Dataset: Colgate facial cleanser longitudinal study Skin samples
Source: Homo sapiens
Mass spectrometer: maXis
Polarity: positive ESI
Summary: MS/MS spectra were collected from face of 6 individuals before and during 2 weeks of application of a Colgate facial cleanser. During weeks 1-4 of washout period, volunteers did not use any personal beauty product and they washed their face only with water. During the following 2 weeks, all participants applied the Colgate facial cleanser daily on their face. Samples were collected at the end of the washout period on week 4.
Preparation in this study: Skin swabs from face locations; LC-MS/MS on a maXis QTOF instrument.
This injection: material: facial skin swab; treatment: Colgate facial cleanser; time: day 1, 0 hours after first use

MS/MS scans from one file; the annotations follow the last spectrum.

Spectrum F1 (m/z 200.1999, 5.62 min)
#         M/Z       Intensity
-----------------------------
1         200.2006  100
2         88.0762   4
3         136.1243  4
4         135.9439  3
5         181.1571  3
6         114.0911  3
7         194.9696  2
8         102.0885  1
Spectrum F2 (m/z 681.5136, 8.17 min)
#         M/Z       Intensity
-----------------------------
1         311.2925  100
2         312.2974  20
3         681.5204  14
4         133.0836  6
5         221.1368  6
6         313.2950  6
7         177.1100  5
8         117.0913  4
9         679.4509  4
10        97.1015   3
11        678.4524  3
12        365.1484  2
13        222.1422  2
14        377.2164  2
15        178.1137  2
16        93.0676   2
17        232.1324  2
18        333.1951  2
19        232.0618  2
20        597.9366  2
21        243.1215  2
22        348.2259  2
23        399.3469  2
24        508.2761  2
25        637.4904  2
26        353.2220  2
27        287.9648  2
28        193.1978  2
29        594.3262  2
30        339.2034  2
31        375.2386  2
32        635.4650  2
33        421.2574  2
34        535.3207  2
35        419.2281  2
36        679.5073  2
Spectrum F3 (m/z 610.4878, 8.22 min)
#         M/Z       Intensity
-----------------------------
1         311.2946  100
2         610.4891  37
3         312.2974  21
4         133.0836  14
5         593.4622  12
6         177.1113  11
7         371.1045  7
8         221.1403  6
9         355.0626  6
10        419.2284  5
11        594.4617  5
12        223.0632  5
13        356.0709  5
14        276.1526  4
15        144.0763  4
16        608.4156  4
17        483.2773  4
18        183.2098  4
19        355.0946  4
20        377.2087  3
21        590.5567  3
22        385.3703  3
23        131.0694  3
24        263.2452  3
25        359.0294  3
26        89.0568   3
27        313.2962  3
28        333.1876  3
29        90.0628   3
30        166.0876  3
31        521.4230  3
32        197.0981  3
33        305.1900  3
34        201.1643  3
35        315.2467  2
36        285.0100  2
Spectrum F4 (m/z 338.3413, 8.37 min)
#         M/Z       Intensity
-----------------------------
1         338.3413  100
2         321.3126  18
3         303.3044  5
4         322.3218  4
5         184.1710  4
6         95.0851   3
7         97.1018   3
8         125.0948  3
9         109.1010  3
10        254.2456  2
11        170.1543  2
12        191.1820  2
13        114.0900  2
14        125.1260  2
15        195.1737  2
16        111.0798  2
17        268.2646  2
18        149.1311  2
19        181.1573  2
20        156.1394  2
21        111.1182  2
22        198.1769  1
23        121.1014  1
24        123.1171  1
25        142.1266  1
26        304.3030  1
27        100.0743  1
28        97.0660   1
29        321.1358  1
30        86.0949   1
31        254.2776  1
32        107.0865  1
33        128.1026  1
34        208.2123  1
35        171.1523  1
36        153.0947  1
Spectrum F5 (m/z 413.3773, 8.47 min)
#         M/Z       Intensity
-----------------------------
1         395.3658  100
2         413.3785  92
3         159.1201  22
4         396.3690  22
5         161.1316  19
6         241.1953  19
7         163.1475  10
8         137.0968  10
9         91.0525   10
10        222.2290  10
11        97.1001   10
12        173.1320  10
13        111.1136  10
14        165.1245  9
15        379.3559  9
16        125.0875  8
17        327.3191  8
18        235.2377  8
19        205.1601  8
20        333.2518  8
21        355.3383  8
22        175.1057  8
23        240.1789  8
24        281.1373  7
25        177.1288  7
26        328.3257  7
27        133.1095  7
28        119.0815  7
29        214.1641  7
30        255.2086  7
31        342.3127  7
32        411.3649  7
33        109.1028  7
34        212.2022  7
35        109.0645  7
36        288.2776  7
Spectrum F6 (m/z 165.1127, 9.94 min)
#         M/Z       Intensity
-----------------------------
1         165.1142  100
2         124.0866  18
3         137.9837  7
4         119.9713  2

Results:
F1 (200.1999): C12H26NO+; most likely C12H25NO as [M+H]+. No structure assigned. (p = 0.97).
Annotated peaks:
- 88.0762 C4H10NO+
- 114.0911 C6H12NO+
- 200.2006 C12H26NO+ precursor
Possible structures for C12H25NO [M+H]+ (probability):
- Dodecanamide, CCCCCCCCCCCC(N)=O, p=0.49
- N,N-Dimethyldecanamide, CCCCCCCCCC(=O)N(C)C, p=0.04
- none of these, p=0.47
F2 (681.5136): C36H73O11+; most likely C36H72O11 as [M+H]+. No structure assigned. Likely class: Fatty Acyls.
Annotated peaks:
- 221.1368 C10H21O5+
- 311.2925 C20H39O2+
- 681.5204 C36H73O11+ precursor
Possible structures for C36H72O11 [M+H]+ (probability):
- CCCCCCCCCCCCCCCCCC(=O)OCCOCCOCCOCCOCCOCCOCCOCCOCCO, p=0.47
- none of these, p=0.53
F3 (610.4878): The ion is C32H68NO9+. Another ion of the same compound would help confirm this.
Annotated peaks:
- 311.2946 C20H39O2+
- 593.4622 C32H65O9+
- 610.4891 C32H68NO9+ precursor
F4 (338.3413): The ion is C22H44NO+. Likely class: Fatty Acyls. (p = 1.00).
Annotated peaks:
- 95.0851 C7H11+
- 97.1018 C7H13+
- 100.0743 C5H10NO+
- 107.0865 C8H11+
- 109.1010 C8H13+
- 111.0798 C7H11O+
- 114.0900 C6H12NO+
- 121.1014 C9H13+
- 123.1171 C9H15+
- 125.0948 C8H13O+
- 149.1311 C11H17+
- 156.1394 C9H18NO+
- 170.1543 C10H20NO+
- 181.1573 C12H21O+
- 195.1737 C13H23O+
- 254.2456 C16H32NO+
- 268.2646 C17H34NO+
- 303.3044 C22H39+
- 321.3126 C22H41O+
- 338.3413 C22H44NO+ precursor
F5 (413.3773): The ion is C29H49O+. (p = 0.99).
Annotated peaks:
- 97.1001 C7H13+
- 109.0645 C7H9O+
- 137.0968 C9H13O+
- 161.1316 C12H17+
- 163.1475 C12H19+
- 173.1320 C13H17+
- 205.1601 C14H21O+
- 241.1953 C18H25+
- 255.2086 C19H27+
- 355.3383 C26H43+
- 395.3658 C29H47+
- 413.3785 C29H49O+ precursor
Possible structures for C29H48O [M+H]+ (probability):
- 24-Methylenelophenol, C=C(CCC(C)C1CCC2C3=CCC4C(C)C(O)CCC4(C)C3CCC21C)C(C)C, p=0.24
- 4,4-dimethyl-8,14-cholestadien-3beta-ol, CC(C)CCCC(C)C1CC=C2C3=C(CCC21C)C1(C)CCC(O)C(C)(C)C1CC3, p=0.07
- CC(C)C(C)CCC(C)C1CC=C2C3=C(CCC21C)C1(C)CCC(O)C(C)C1CC3, p=0.05
- none of these, p=0.64
F6 (165.1127): The ion is C8H13N4+.
Annotated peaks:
- 124.0866 C6H10N3+
- 165.1142 C8H13N4+ precursor
